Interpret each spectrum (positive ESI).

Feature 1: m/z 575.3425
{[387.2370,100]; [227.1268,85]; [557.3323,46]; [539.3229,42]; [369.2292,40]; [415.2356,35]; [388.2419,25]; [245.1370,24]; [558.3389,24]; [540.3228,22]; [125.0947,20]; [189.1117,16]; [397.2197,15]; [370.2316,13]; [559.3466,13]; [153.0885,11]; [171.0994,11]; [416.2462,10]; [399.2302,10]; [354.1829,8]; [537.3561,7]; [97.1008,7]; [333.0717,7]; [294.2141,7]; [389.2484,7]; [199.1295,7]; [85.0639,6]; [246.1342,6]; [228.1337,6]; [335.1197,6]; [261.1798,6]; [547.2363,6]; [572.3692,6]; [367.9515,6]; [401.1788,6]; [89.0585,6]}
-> Likely formula C29H50O11 ([M+H]+, ion C29H51O11+). Likely class: Glycerolipids. Eluted at 299 s.
Annotated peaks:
- 85.0639 = C5H9O+
- 89.0585 = C4H9O2+
- 97.1008 = C7H13+
- 189.1117 = C9H17O4+
- 227.1268 = C12H19O4+
- 245.1370 = C12H21O5+
- 387.2370 = C20H35O7+
- 397.2197 = C21H33O7+
- 401.1788 = C19H29O9+
- 539.3229 = C29H47O9+ (loss of 2 H2O)
- 557.3323 = C29H49O10+ (loss of H2O)
- 558.3389 = C29H50O10+•

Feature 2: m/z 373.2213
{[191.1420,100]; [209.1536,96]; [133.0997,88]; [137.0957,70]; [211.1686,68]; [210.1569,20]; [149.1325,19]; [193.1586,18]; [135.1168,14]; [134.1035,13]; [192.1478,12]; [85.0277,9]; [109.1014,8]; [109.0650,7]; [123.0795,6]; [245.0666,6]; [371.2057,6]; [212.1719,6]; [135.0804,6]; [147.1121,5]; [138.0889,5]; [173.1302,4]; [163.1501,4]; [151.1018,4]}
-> Likely formula C19H32O7 ([M+H]+, ion C19H33O7+). Eluted at 169 s.
Annotated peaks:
- 85.0277 = C4H5O2+
- 109.0650 = C7H9O+
- 109.1014 = C8H13+
- 123.0795 = C8H11O+
- 135.0804 = C9H11O+
- 135.1168 = C10H15+
- 137.0957 = C9H13O+
- 149.1325 = C11H17+
- 191.1420 = C13H19O+
- 193.1586 = C13H21O+
- 209.1536 = C13H21O2+
- 211.1686 = C13H23O2+

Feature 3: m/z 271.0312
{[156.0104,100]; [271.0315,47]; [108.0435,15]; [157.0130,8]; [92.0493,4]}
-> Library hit: sulfamethizole; C9H10N4O2S2; [M+H]+; Cc1nnc(NS(=O)(=O)c2ccc(N)cc2)s1. Compound class: Benzene and substituted derivatives. Eluted at 127 s.
Annotated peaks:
- 92.0493 = C6H6N+ (piece *c1ccc(N)cc1)
- 108.0435 = C6H6NO+
- 156.0104 = C6H6NO2S+ (piece *S(=O)(=O)c1ccc(N)cc1)
- 271.0315 = C9H11N4O2S2+ (precursor)

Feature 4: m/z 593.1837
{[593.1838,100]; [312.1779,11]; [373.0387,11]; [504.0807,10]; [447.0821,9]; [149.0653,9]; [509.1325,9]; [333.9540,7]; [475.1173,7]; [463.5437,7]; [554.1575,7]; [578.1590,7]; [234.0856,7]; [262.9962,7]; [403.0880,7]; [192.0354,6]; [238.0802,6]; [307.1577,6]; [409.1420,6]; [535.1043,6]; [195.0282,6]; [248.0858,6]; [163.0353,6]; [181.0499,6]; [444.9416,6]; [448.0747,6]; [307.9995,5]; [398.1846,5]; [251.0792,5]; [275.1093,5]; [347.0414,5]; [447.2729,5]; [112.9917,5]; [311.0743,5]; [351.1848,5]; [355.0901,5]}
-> Likely formula C26H34O14 ([M+Na]+, ion C26H34NaO14+). Likely class: Tannins. Another ion of the same compound would help confirm this. Eluted at 151 s.
Annotated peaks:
- 181.0499 = C9H9O4+
- 195.0282 = C9H7O5+
- 234.0856 = C11H15NaO4+•
- 275.1093 = C10H20NaO7+
- 307.9995 = C9H8O12+•
- 347.0414 = C7H16NaO14+
- 403.0880 = C16H19O12+
- 535.1043 = C22H24NaO14+ (loss of C4H10)
- 554.1575 = C23H31NaO14+•
- 578.1590 = C25H31NaO14+•
- 593.1838 = C26H34NaO14+ (precursor)
